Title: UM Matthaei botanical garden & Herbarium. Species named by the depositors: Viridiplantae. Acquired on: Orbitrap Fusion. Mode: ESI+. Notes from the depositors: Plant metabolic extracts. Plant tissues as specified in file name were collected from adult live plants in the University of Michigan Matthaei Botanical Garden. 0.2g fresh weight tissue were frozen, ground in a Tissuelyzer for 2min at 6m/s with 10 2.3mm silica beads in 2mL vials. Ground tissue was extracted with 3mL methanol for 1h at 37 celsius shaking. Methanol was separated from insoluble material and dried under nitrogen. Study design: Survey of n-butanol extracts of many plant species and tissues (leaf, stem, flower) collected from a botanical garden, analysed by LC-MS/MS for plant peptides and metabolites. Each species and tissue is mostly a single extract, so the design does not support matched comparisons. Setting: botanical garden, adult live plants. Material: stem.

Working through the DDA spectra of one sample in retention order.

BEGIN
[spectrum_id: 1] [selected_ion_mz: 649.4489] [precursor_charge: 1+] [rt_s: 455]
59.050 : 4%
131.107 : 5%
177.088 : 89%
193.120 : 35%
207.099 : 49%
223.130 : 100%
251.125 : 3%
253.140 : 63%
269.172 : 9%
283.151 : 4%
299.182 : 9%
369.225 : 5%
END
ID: Unknown.

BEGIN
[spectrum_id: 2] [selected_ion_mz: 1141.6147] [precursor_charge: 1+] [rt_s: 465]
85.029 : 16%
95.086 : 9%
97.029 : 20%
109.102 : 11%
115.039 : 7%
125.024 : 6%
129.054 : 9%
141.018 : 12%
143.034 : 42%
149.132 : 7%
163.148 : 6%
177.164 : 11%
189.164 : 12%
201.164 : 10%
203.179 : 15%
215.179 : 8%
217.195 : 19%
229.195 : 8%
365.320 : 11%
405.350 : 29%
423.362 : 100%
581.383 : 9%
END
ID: Composition C58H93O22+; not identified further.
Fragment ions: 85.029: C4H5O2+; 95.086: C7H11+; 97.029: C5H5O2+; 109.102: C8H13+; 115.039: C5H7O3+; 125.024: C6H5O3+; 129.054: C6H9O3+; 141.018: C6H5O4+; 143.034: C6H7O4+; 149.132: C11H17+; 163.148: C12H19+; 177.164: C13H21+; 189.164: C14H21+; 201.164: C15H21+; 203.179: C15H23+; 215.179: C16H23+; 217.195: C16H25+; 229.195: C17H25+; 365.320: C27H41+; 405.350: C30H45+; 423.362: C30H47O+

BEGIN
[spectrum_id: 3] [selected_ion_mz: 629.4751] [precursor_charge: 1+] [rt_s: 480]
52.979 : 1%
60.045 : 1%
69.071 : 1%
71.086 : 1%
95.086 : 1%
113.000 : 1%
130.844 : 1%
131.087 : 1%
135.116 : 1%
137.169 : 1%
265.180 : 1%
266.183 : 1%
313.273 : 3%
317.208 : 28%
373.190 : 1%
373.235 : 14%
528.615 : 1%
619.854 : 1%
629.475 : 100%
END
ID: Ion C37H66NaO6+, likely [M+Na]+ of C37H66O6; structure open. Class: Glycerolipids.
Fragment ions: 95.086: C7H11+; 313.273: C19H37O3+; 317.208: C18H30NaO3+; 373.235: C21H34NaO4+; 629.475: C37H66NaO6+ precursor

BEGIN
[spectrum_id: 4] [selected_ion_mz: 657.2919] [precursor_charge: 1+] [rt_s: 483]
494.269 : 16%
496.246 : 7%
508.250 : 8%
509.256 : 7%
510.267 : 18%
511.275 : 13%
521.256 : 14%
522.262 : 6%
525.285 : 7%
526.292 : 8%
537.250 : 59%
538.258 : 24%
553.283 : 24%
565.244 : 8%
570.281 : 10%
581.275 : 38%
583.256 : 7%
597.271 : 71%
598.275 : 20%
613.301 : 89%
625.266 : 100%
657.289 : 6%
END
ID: Ion C36H41N4O8+, likely [M+H]+ of C36H40N4O8; structure open. Class: Tetrapyrroles and derivatives.
Fragment ions: 494.269: C33H36NO3+; 508.250: C33H34NO4+; 565.244: C33H33N4O5+ loss of C3H8O3; 581.275: C34H37N4O5+ loss of C2H4O3; 583.256: C33H35N4O6+ loss of C3H6O2; 597.271: C34H37N4O6+ loss of C2H4O2; 613.301: C35H41N4O6+ loss of CO2; 625.266: C35H37N4O7+ loss of CH4O; 657.289: C36H41N4O8+ precursor

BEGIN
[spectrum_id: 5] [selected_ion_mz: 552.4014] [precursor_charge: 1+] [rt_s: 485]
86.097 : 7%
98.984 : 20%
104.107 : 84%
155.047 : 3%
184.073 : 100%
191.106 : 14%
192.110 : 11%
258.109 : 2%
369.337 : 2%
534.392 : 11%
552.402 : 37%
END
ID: Fragments are those of a lysophosphatidylcholine. Mass fits LPC 20:0, C28H58NO7P, as [M+H]+. Branching and the place of the chain on the backbone are not determined.
Fragment ions: 86.097: C5H12N+; 98.984: H4O4P+; 104.107: C5H14NO+; 184.073: C5H15NO4P+; 191.106: C12H15O2+; 534.392: C28H57NO6P+ loss of H2O; 552.402: C28H59NO7P+ precursor

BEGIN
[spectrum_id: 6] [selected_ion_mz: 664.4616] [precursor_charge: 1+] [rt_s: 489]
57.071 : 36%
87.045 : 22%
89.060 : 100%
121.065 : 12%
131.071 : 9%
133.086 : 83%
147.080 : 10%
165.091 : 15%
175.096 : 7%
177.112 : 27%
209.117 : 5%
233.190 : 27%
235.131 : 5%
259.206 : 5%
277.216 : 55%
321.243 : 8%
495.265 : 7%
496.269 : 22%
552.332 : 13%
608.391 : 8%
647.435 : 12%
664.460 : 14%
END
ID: Ion C34H66NO11+, likely [M+NH4]+ of C34H62O11; structure open.
Possible structures for C34H62O11 [M+NH4]+ (probability): Oxtoxynol-10, CC(C)(C)CC(C)(C)c1ccc(OCCOCCOCCOCCOCCOCCOCCOCCOCCOCCO)cc1: 0.48; CCCCCCCCc1ccc(OCCOCCOCCOCCOCCOCCOCCOCCOCCOCCO)cc1: 0.10; something else: 0.42
Fragment ions: 57.071: C4H9+; 87.045: C4H7O2+; 89.060: C4H9O2+; 121.065: C8H9O+; 131.071: C6H11O3+; 133.086: C6H13O3+; 147.080: C10H11O+; 165.091: C10H13O2+; 175.096: C8H15O4+; 177.112: C8H17O4+; 209.117: C12H17O3+; 233.190: C16H25O+; 259.206: C18H27O+; 277.216: C18H29O2+; 321.243: C20H33O3+; 647.435: C34H63O11+ loss of NH3; 664.460: C34H66NO11+ precursor
